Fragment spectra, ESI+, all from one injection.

MsmsSpectrum(id="F1", parent_mz=429.2706, charge="1+", peaks=[(70.066,118,"C4H8N+"),(86.097,57,"C5H12N+"),(128.107,59,"C7H14NO+"),(136.076,61),(173.129,447,"C8H17N2O2+"),(183.150,59,"C10H19N2O+"),(201.124,51,"C9H17N2O3+"),(215.139,44,"C10H19N2O3+"),(229.155,999,"C11H21N2O3+"),(230.158,120)])
Call: C20H37N4O6+; most likely C20H36N4O6 as [M+H]+. No structure assigned. Retention 174 s.
Chance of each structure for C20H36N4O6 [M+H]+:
- CCC(C)C(NC(=O)C1CCCN1C(=O)C(NC(=O)C(N)C(C)O)C(C)C)C(=O)O (in silico), p=7%
- CC(C)CC(NC(=O)C1CCCN1C(=O)C(NC(=O)C(N)C(C)O)C(C)C)C(=O)O (in silico), p=6%
- something else, p=87%

MsmsSpectrum(id="F2", parent_mz=628.3292, charge="1+", peaks=[(155.081,181,"C7H11N2O2+"),(186.124,207,"C8H16N3O2+"),(187.072,95),(229.155,55,"C11H21N2O3+"),(243.134,157),(256.130,56),(275.070,72),(284.125,436),(285.127,74),(302.125,71),(318.166,74),(397.207,57),(415.218,999),(416.222,198)])
Call: C27H46N7O10+; most likely C27H45N7O10 as [M+H]+. No structure assigned. Retention 177 s.
Chance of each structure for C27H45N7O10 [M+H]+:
- CCC(C)C(NC(=O)C(CCC(=O)O)NC(=O)CNC(=O)C1CCCN1C(=O)C(NC(=O)C(N)CC(N)=O)C(C)C)C(=O)O (in silico), p=8%
- CC(C)CC(NC(=O)C(CCC(=O)O)NC(=O)CNC(=O)C1CCCN1C(=O)C(NC(=O)C(N)CC(N)=O)C(C)C)C(=O)O (in silico), p=3%
- something else, p=89%

MsmsSpectrum(id="F3", parent_mz=302.2073, charge="1+", peaks=[(84.081,114,"C5H10N+"),(86.097,999,"C5H12N+"),(110.072,172,"C5H8N3+ (C9H20O4 lost)"),(120.081,259),(129.102,136),(130.065,70,"C9H8N+ (C5H20N2O4 lost)"),(130.086,118,"C6H12NO2+ (C8H16N2O2 lost)"),(132.102,148,"C6H14NO2+ (C8H14N2O2 lost)"),(136.075,190),(143.118,859,"C7H15N2O+ (C7H13NO3 lost)"),(144.122,77),(147.112,97,"C6H15N2O2+ (C8H13NO2 lost)"),(159.091,103,"C10H11N2+ (C4H17NO4 lost)"),(201.124,127,"C9H17N2O3+ (C5H11NO lost)")])
Call: C14H28N3O4+; most likely C14H27N3O4 as [M+H]+. No structure assigned. Retention 181 s.

MsmsSpectrum(id="F4", parent_mz=346.2339, charge="1+", peaks=[(74.060,71,"C3H8NO+"),(86.097,425,"C5H12N+"),(101.072,86,"C4H9N2O+"),(110.071,96,"C5H8N3+"),(120.081,104),(132.102,135,"C6H14NO2+"),(142.123,207,"C8H16NO+"),(143.119,89,"C7H15N2O+"),(169.135,56,"C9H17N2O+ (C7H15NO4 lost)"),(187.144,999,"C9H19N2O2+ (C7H13NO3 lost)"),(188.148,82),(207.113,54),(215.139,85,"C10H19N2O3+ (C6H13NO2 lost)"),(233.150,162,"C10H21N2O4+ (C6H11NO lost)")])
Call: Best ion formula, uncertain: C16H32N3O5+. Another ion of the same compound would help confirm this. Retention 182 s.

MsmsSpectrum(id="F5", parent_mz=574.3434, charge="1+", peaks=[(86.097,484,"C5H12N+"),(197.128,169,"C10H17N2O2+"),(199.181,896,"C11H23N2O+"),(203.103,857,"C8H15N2O4+"),(214.156,236,"C10H20N3O2+"),(215.139,200,"C10H19N2O3+"),(226.119,156,"C10H16N3O3+"),(227.175,535,"C12H23N2O2+"),(229.119,390,"C10H17N2O4+"),(231.098,999,"C9H15N2O5+"),(242.150,164,"C11H20N3O3+"),(243.134,150,"C11H19N2O4+"),(328.224,156,"C16H30N3O4+"),(348.177,337)])
Call: C26H48N5O9+; most likely C26H47N5O9 as [M+H]+. No structure assigned. Retention 184 s.

MsmsSpectrum(id="F6", parent_mz=342.2383, charge="1+", peaks=[(70.065,230,"C4H8N+"),(86.097,311,"C5H12N+"),(110.071,79),(120.081,101),(129.104,50),(132.102,46,"C6H14NO2+"),(136.076,51),(159.091,45),(183.149,62,"C10H19N2O+ (C7H13NO3 lost)"),(199.180,73),(229.155,999,"C11H21N2O3+ (C6H11NO lost)"),(230.159,111),(231.169,42)])
Call: Tentative: diprotin A (C17H31N3O4, [M+H]+), C1CC(C(=O)NC(C(=O)O)C(C)CC)N(C(=O)C(N)C(C)CC)C1, or a close isomer. Compound class: Organic acids and derivatives > Carboxylic acids and derivatives. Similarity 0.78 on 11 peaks. Retention 185 s.

MsmsSpectrum(id="F7", parent_mz=446.2397, charge="1+", peaks=[(86.097,181,"C5H12N+"),(99.056,399,"C4H7N2O+"),(120.080,296),(130.065,348,"C9H8N+"),(132.081,541,"C9H10N+"),(158.086,140),(159.091,767,"C10H11N2+"),(170.059,180,"C11H8NO+"),(185.107,172,"C12H13N2+"),(187.087,999,"C11H11N2O+"),(187.144,235,"C9H19N2O2+"),(229.155,311,"C11H21N2O3+"),(230.129,783,"C13H16N3O+"),(258.124,412,"C14H16N3O2+ (C8H16N2O3 lost)")])
Call: C22H32N5O5+; most likely C22H31N5O5 as [M+H]+. No structure assigned. Class: Polypeptides. Retention 195 s.
Chance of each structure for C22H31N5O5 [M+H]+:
- CC(N)C(=O)NC(Cc1c[nH]c2ccccc12)C(=O)NC(C)C(=O)NC(C(=O)O)C(C)C (in silico), p=21%
- something else, p=79%

MsmsSpectrum(id="F8", parent_mz=473.2968, charge="1+", peaks=[(72.082,97,"C4H10N+"),(86.097,520,"C5H12N+"),(132.102,252,"C6H14NO2+"),(185.165,999,"C10H21N2O+"),(186.168,105),(197.129,800,"C10H17N2O2+"),(201.123,205,"C9H17N2O3+"),(213.160,342,"C11H21N2O2+"),(214.158,114,"C15H20N+"),(229.118,178,"C10H17N2O4+"),(243.134,840,"C11H19N2O4+"),(244.136,103),(261.145,97,"C11H21N2O5+"),(263.139,129)])
Call: C22H41N4O7+; most likely C22H40N4O7 as [M+H]+. No structure assigned. Retention 197 s.

MsmsSpectrum(id="F9", parent_mz=336.1920, charge="1+", peaks=[(86.097,650),(110.071,51),(120.081,921),(121.085,56),(132.081,42),(143.118,999,"C7H15N2O+ (C10H11NO3 lost)"),(144.120,80),(159.093,70),(166.087,229,"C9H12NO2+ (C8H14N2O2 lost)"),(170.061,53),(171.112,42)])
Call: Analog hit: Valylphenylalanine | CC(C)C(N)C(=O)NC(Cc1ccccc1)C(=O)O | [M+H]+ | delta +71.0371 | +C3H5NO. Formula C17H25N3O4, [M+H]+. Treat the relationship as a lead only. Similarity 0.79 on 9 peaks. Retention 201 s.

MsmsSpectrum(id="F10", parent_mz=633.3241, charge="1+", peaks=[(101.071,312,"C4H9N2O+"),(120.081,224),(201.123,151,"C9H17N2O3+"),(209.093,118,"C10H13N2O3+"),(229.155,999,"C11H21N2O3+"),(230.159,136),(231.112,365,"C13H15N2O2+"),(249.124,516,"C13H17N2O3+"),(259.107,244),(276.134,162),(277.118,146),(339.202,186),(387.165,150),(405.176,210)])
Call: C30H45N6O9+; most likely C30H44N6O9 as [M+H]+. No structure assigned. Retention 201 s.

MsmsSpectrum(id="F11", parent_mz=401.2750, charge="1+", peaks=[(70.067,83,"C4H8N+"),(72.082,113,"C4H10N+"),(86.097,444,"C5H12N+"),(110.071,84,"C5H8N3+"),(120.080,183),(129.103,113),(132.101,52,"C6H14NO2+"),(136.075,57),(143.118,999,"C7H15N2O+"),(144.121,59),(157.097,50,"C7H13N2O2+"),(171.113,243,"C8H15N2O2+"),(229.154,322,"C11H21N2O3+ (C8H16N2O2 lost)"),(231.171,126,"C11H23N2O3+ (C8H14N2O2 lost)")])
Call: C19H37N4O5+; most likely C19H36N4O5 as [M+H]+. No structure assigned. Retention 203 s.
Chance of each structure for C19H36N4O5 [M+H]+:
- CC(C)CC(NC(=O)C(NC(=O)C(CC(C)C)NC(=O)CN)C(C)C)C(=O)O (in silico), p=7%
- CCC(C)C(NC(=O)C(NC(=O)C(CC(C)C)NC(=O)CN)C(C)C)C(=O)O (in silico), p=3%
- something else, p=90%

MsmsSpectrum(id="F12", parent_mz=550.3228, charge="1+", peaks=[(86.097,235,"C5H12N+"),(120.081,205),(145.097,690,"C6H13N2O2+"),(166.086,407,"C9H12NO2+"),(173.092,612,"C7H13N2O3+"),(185.165,999,"C10H21N2O+"),(213.160,672,"C11H21N2O2+"),(215.139,122,"C10H19N2O3+"),(237.123,273,"C12H17N2O3+"),(263.139,134,"C14H19N2O3+"),(296.197,296),(314.208,260),(338.172,173),(367.234,117)])
Call: C27H44N5O7+; most likely C27H43N5O7 as [M+H]+. No structure assigned. Class: Carboxylic acids and derivatives. Retention 203 s.
Chance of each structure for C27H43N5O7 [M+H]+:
- CC(C)CC(NC(=O)C(N)C(C)C)C(=O)NC(C(=O)NC(C)C(=O)NC(Cc1ccccc1)C(=O)O)C(C)O (in silico), p=14%
- something else, p=86%

MsmsSpectrum(id="F13", parent_mz=441.3057, charge="1+", peaks=[(70.066,147,"C4H8N+"),(86.097,271,"C5H12N+"),(120.081,735),(129.103,94),(165.102,141,"C9H13N2O+"),(183.149,253,"C10H19N2O+"),(185.165,189,"C10H21N2O+"),(187.144,127,"C9H19N2O2+"),(211.144,179,"C11H19N2O2+"),(215.139,175,"C10H19N2O3+"),(229.155,999,"C11H21N2O3+"),(230.157,120),(231.113,126,"C13H15N2O2+"),(276.132,77)])
Call: C22H41N4O5+; most likely C22H40N4O5 as [M+H]+. No structure assigned. Retention 205 s.

MsmsSpectrum(id="F14", parent_mz=562.3232, charge="1+", peaks=[(120.081,899),(157.097,312,"C7H13N2O2+"),(167.082,460,"C8H11N2O2+"),(173.129,628,"C8H17N2O2+"),(185.092,999,"C8H13N2O3+"),(201.124,450,"C9H17N2O3+"),(217.134,728,"C13H17N2O+"),(245.128,743,"C14H17N2O2+"),(280.166,371,"C14H22N3O3+"),(298.176,360,"C14H24N3O4+"),(314.150,653,"C17H20N3O3+"),(332.161,833,"C17H22N3O4+"),(415.256,648),(562.324,643,"precursor")])
Call: C28H44N5O7+; most likely C28H43N5O7 as [M+H]+. No structure assigned. Class: Polypeptides. Retention 221 s.
Chance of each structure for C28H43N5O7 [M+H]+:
- CCC(C)C(NC(=O)C(CO)NC(=O)C1CCCN1C(=O)C(N)Cc1ccccc1)C(=O)NC(C(=O)O)C(C)C (in silico), p=7%
- CC(C)CC(NC(=O)C(CO)NC(=O)C1CCCN1C(=O)C(N)Cc1ccccc1)C(=O)NC(C(=O)O)C(C)C (in silico), p=5%
- something else, p=88%

MsmsSpectrum(id="F15", parent_mz=739.3501, charge="1+", peaks=[(136.076,382),(173.129,198,"C8H17N2O2+"),(201.124,999,"C9H17N2O3+"),(217.082,159),(229.118,632),(229.155,151,"C11H21N2O3+"),(251.104,211),(279.097,119),(295.164,246),(312.156,113,"C14H22N3O5+"),(330.167,177),(427.181,148),(445.193,326),(608.260,132)])
Call: C33H51N6O13+; most likely C33H50N6O13 as [M+H]+. No structure assigned. Class: Polypeptides. Retention 223 s.

MsmsSpectrum(id="F16", parent_mz=556.3702, charge="1+", peaks=[(86.097,79,"C5H12N+"),(187.111,43),(187.144,653,"C9H19N2O2+"),(188.148,65),(215.139,386,"C10H19N2O3+"),(216.142,44),(229.155,999,"C11H21N2O3+"),(230.158,129),(342.238,56)])
Call: C27H50N5O7+; most likely C27H49N5O7 as [M+H]+. No structure assigned. Class: Polypeptides. Retention 229 s.

MsmsSpectrum(id="F17", parent_mz=457.3387, charge="1+", peaks=[(72.081,107,"C4H10N+"),(86.096,643,"C5H12N+"),(110.071,170,"C5H8N3+"),(120.080,213),(132.102,103,"C6H14NO2+"),(159.092,110,"C10H11N2+"),(183.149,106,"C10H19N2O+"),(185.165,999,"C10H21N2O+"),(186.167,102),(199.181,370,"C11H23N2O+"),(213.160,568,"C11H21N2O2+"),(227.176,162,"C12H23N2O2+"),(229.155,167,"C11H21N2O3+"),(245.187,280,"C12H25N2O3+")])
Call: C23H45N4O5+; most likely C23H44N4O5 as [M+H]+. No structure assigned. Retention 230 s.

MsmsSpectrum(id="F18", parent_mz=789.4506, charge="1+", peaks=[(120.081,247),(171.113,152,"C8H15N2O2+"),(185.093,202,"C8H13N2O3+"),(280.166,312,"C14H22N3O3+"),(298.176,578),(318.182,203,"C17H24N3O3+"),(397.245,329),(472.276,999),(473.279,247),(597.340,260),(615.349,233),(619.343,269),(714.416,176,"C36H56N7O8+ (C2H5NO2 lost)"),(789.450,290,"precursor")])
Call: C38H61N8O10+; most likely C38H60N8O10 as [M+H]+. No structure assigned. Class: Polypeptides. Retention 231 s.

MsmsSpectrum(id="F19", parent_mz=449.2765, charge="1+", peaks=[(86.097,190,"C5H12N+"),(120.081,999),(130.065,68,"C9H8N+"),(143.118,112,"C7H15N2O+"),(159.093,182,"C10H11N2+"),(170.061,149,"C11H8NO+"),(171.113,70,"C8H15N2O2+"),(175.119,59,"C6H15N4O2+"),(177.102,210,"C10H13N2O+"),(191.118,61,"C11H15N2O+"),(205.099,63,"C11H13N2O2+"),(233.165,88,"C14H21N2O+"),(263.139,145,"C14H19N2O3+ (C9H18N2O2 lost)"),(279.172,67)])
Call: C23H37N4O5+; most likely C23H36N4O5 as [M+H]+. No structure assigned. Class: Polypeptides. Retention 233 s.

MsmsSpectrum(id="F20", parent_mz=572.3476, charge="1+", peaks=[(86.096,72,"C5H12N+"),(120.081,61),(169.135,61,"C9H17N2O+"),(172.115,75,"C9H18NS+"),(183.150,57,"C10H19N2O+"),(201.124,88,"C9H17N2O3+"),(215.140,999,"C10H19N2O3+"),(216.142,113),(217.138,539,"C10H21N2OS+"),(218.140,80),(229.119,96,"C10H17N2O4+"),(229.156,131,"C11H21N2O3+"),(245.132,228),(328.224,70)])
Call: C27H50N5O6S+; most likely C27H49N5O6S as [M+H]+. No structure assigned. Retention 237 s.

MsmsSpectrum(id="F21", parent_mz=677.3688, charge="1+", peaks=[(120.081,165),(150.058,77,"C5H12NO2S+"),(155.082,472,"C7H11N2O2+"),(177.102,62,"C10H13N2O+"),(199.181,84,"C11H23N2O+"),(205.097,75,"C11H13N2O2+"),(274.155,76,"C15H20N3O2+"),(297.126,263),(302.150,341),(303.153,75),(354.148,78),(451.201,999),(452.203,242),(453.201,65)])
Call: C33H53N6O7S+; most likely C33H52N6O7S as [M+H]+. No structure assigned. Class: Polypeptides. Retention 238 s.

MsmsSpectrum(id="F22", parent_mz=1031.5898, charge="1+", peaks=[(126.022,91,"C2H8NO3S+"),(337.252,67),(355.264,60),(462.267,330),(463.271,98),(480.278,999),(481.281,291),(482.278,83),(498.288,180),(499.292,55),(516.297,47),(951.446,42)])
Call: Composition C52H91N2O14S2+; not identified further. Class: Steroids and steroid derivatives. Retention 241 s.
Chance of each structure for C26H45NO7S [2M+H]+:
- taurohyocholic acid, CC(CCC(=O)NCCS(=O)(=O)O)C1CCC2C3C(O)C(O)C4CC(O)CCC4(C)C3CCC12C, p=30%
- something else, p=70%

MsmsSpectrum(id="F23", parent_mz=441.2025, charge="1+", peaks=[(145.028,368,"C9H5O2+"),(149.059,56,"C9H9O2+ from *C=Cc1ccc(O)c(OC)c1"),(177.055,999,"C10H9O3+ feruloyl acylium"),(178.058,116),(265.155,81,"C14H21N2O3+ from *NCCCCNC(=O)C=Cc1ccc(O)c(OC)c1")])
Call: Level 2: Diferuloyl putrescine | C24H28N2O6 | [M+H]+ | COc1cc(C=CC(=O)NCCCCNC(=O)C=Cc2ccc(O)c(OC)c2)ccc1O. Compound class: Phenols. Retention 242 s.

MsmsSpectrum(id="F24", parent_mz=532.2931, charge="1+", peaks=[(126.022,576,"C2H8NO3S+"),(159.091,769),(196.028,277,"C5H10NO5S+"),(253.195,999,"C19H25+"),(255.210,671,"C19H27+"),(271.204,260,"C19H27O+"),(272.176,273),(283.241,274,"C21H31+"),(293.226,317),(301.155,457),(335.237,629,"C24H31O+ (C2H15NO7S lost)"),(460.250,752,"C26H38NO4S+ (H8O4 lost)"),(478.262,779,"C26H40NO5S+ (3 H2O lost)"),(479.262,266)])
Call: C26H46NO8S+; most likely C26H45NO8S as [M+H]+. No structure assigned. Class: Steroids and steroid derivatives. Retention 247 s.

MsmsSpectrum(id="F25", parent_mz=678.3506, charge="1+", peaks=[(126.022,54,"C2H8NO3S+"),(208.064,49,"C7H14NO4S+"),(227.143,64,"C16H19O+"),(319.242,80,"C24H31+"),(337.253,333),(338.255,91),(462.267,999,"C22H40NO9+"),(463.270,294),(464.267,74),(480.277,134),(481.280,40)])
Call: C32H56NO12S+; most likely C32H55NO12S as [M+H]+. No structure assigned. Class: Steroids and steroid derivatives. Retention 249 s.
Chance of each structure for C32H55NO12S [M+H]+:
- CC(CCC(=O)NCCS(=O)(=O)O)C1CCC2C3C(O)CC4CC(OC5OC(CO)C(O)C(O)C5O)CCC4(C)C3CC(O)C12C, p=43%
- something else, p=57%

MsmsSpectrum(id="F26", parent_mz=471.3534, charge="1+", peaks=[(86.097,641,"C5H12N+"),(130.065,107,"C9H8N+"),(132.100,105),(143.118,123,"C7H15N2O+"),(159.092,200,"C10H11N2+"),(175.118,149,"C6H15N4O2+"),(183.148,391,"C10H19N2O+"),(199.180,999,"C11H23N2O+"),(200.186,122),(211.144,110,"C11H19N2O2+"),(227.176,500,"C12H23N2O2+"),(245.187,433,"C12H25N2O3+"),(302.099,115),(444.289,130)])
Call: C24H47N4O5+; most likely C24H46N4O5 as [M+H]+. No structure assigned. Retention 250 s.

MsmsSpectrum(id="F27", parent_mz=586.3591, charge="1+", peaks=[(70.065,130,"C4H8N+"),(120.081,216),(183.150,249,"C10H19N2O+"),(185.165,253,"C10H21N2O+"),(211.144,350,"C11H19N2O2+"),(213.160,304,"C11H21N2O2+"),(215.139,670,"C10H19N2O3+"),(229.154,999,"C11H21N2O3+"),(233.165,271,"C14H21N2O+"),(261.160,243,"C15H21N2O2+"),(263.138,847),(343.165,516),(376.222,206),(586.360,144,"precursor")])
Call: C31H48N5O6+; most likely C31H47N5O6 as [M+H]+. No structure assigned. Class: Polypeptides. Retention 251 s.

MsmsSpectrum(id="F28", parent_mz=707.3754, charge="1+", peaks=[(120.081,45),(217.133,220,"C13H17N2O+"),(245.129,123,"C14H17N2O2+"),(263.139,999,"C14H19N2O3+"),(264.142,163),(280.166,103,"C14H22N3O3+"),(298.175,43),(332.159,61),(410.208,56),(417.248,72),(445.244,61),(507.259,145),(508.261,50),(707.375,49,"precursor")])
Call: C37H51N6O8+; most likely C37H50N6O8 as [M+H]+. No structure assigned. Retention 253 s.
Chance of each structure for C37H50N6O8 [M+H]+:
- CCC(C)C(N)C(=O)NC(CO)C(=O)N1CCCC1C(=O)NC(Cc1ccccc1)C(=O)N1CCCC1C(=O)NC(Cc1ccccc1)C(=O)O (in silico), p=17%
- CC(C)CC(N)C(=O)NC(CO)C(=O)N1CCCC1C(=O)NC(Cc1ccccc1)C(=O)N1CCCC1C(=O)NC(Cc1ccccc1)C(=O)O (in silico), p=5%
- something else, p=78%

MsmsSpectrum(id="F29", parent_mz=414.1948, charge="1+", peaks=[(86.097,42,"C5H12N+"),(120.080,67),(126.021,76,"C2H8NO3S+"),(151.075,999,"C9H11O2+"),(152.078,85),(177.090,54,"C11H13O2+"),(191.107,170,"C12H15O2+"),(205.122,58,"C13H17O2+"),(288.123,202)])
Call: Composition C20H32NO6S+; not identified further. Class: Benzopyrans. Retention 253 s.

MsmsSpectrum(id="F30", parent_mz=389.2678, charge="1+", peaks=[(143.085,182,"C11H11+"),(145.103,274,"C11H13+"),(147.117,199,"C11H15+"),(157.103,238,"C12H13+"),(159.117,266,"C12H15+"),(171.118,198,"C13H15+"),(183.118,219,"C14H15+"),(197.132,275,"C15H17+ (C9H20O4 lost)"),(211.149,212,"C16H19+ (C8H18O4 lost)"),(225.164,197,"C17H21+ (C7H16O4 lost)"),(335.236,293,"C24H31O+ (3 H2O lost)"),(353.248,999,"C24H33O2+ (2 H2O lost)"),(354.251,213),(371.257,465,"C24H35O3+ (H2O lost)")])
Call: Composition C24H37O4+; not identified further. Class: Steroids and steroid derivatives. Retention 254 s.

MsmsSpectrum(id="F31", parent_mz=391.2845, charge="1+", peaks=[(105.070,182,"C8H9+"),(121.101,135,"C9H13+"),(133.100,280,"C10H13+"),(135.118,180,"C10H15+"),(145.101,171,"C11H13+"),(147.117,205,"C11H15+"),(159.116,638,"C12H15+"),(161.132,185,"C12H17+"),(173.133,161,"C13H17+"),(199.148,279,"C15H19+ (C9H20O4 lost)"),(337.252,209,"C24H33O+ (3 H2O lost)"),(355.263,999,"C24H35O2+ (2 H2O lost)"),(356.267,306),(373.272,185,"C24H37O3+ (H2O lost)")])
Call: Best ion formula, uncertain: C24H39O4+. Retention 263 s.

MsmsSpectrum(id="F32", parent_mz=400.2692, charge="1+", peaks=[(85.029,628,"C4H5O2+"),(119.086,182,"C9H11+"),(133.100,92,"C10H13+"),(135.082,91,"C9H11O+"),(137.095,203,"C9H13O+"),(144.102,140,"C7H14NO2+"),(161.132,105,"C12H17+"),(175.148,309,"C13H19+"),(185.133,234,"C14H17+"),(193.162,88),(203.144,194,"C14H19O+ (C7H19NO5 lost)"),(221.154,518,"C14H21O2+ (C7H17NO4 lost)"),(323.186,86,"C18H27O5+ (C3H11NO lost)"),(400.268,999,"precursor")])
Call: CAR 14:2;O2, C21H37NO6, [M+H]+; acylcarnitine by its class-specific fragments. Retention 270 s.

MsmsSpectrum(id="F33", parent_mz=375.2534, charge="1+", peaks=[(119.086,413,"C9H11+"),(145.101,394,"C11H13+"),(159.117,467,"C12H15+"),(169.102,360,"C13H13+"),(171.117,689,"C13H15+"),(185.133,393,"C14H17+ (C9H18O4 lost)"),(197.133,351,"C15H17+ (C8H18O4 lost)"),(213.127,535,"C15H17O+ (C8H18O3 lost)"),(213.164,393,"C16H21+ (C7H14O4 lost)"),(231.138,467,"C15H19O2+ (C8H16O2 lost)"),(257.154,599,"C17H21O2+ (C6H14O2 lost)"),(321.221,809,"C23H29O+ (3 H2O lost)"),(339.232,999,"C23H31O2+ (2 H2O lost)"),(355.264,833)])
Call: Composition C23H35O4+; not identified further. Class: Steroids and steroid derivatives. Retention 272 s.
Chance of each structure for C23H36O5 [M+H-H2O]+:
- CC(CC(=O)O)C1CCC2C3C(O)CC4CC(=O)CCC4(C)C3CC(O)C12C, p=23%
- CC(CCC(=O)O)C1CCC2C3C(O)CC4CC(O)CCC4(C)C3CC3OC312, p=13%
- something else, p=64%

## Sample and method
Sample origin: Mus musculus
Acquired on: impact
Sample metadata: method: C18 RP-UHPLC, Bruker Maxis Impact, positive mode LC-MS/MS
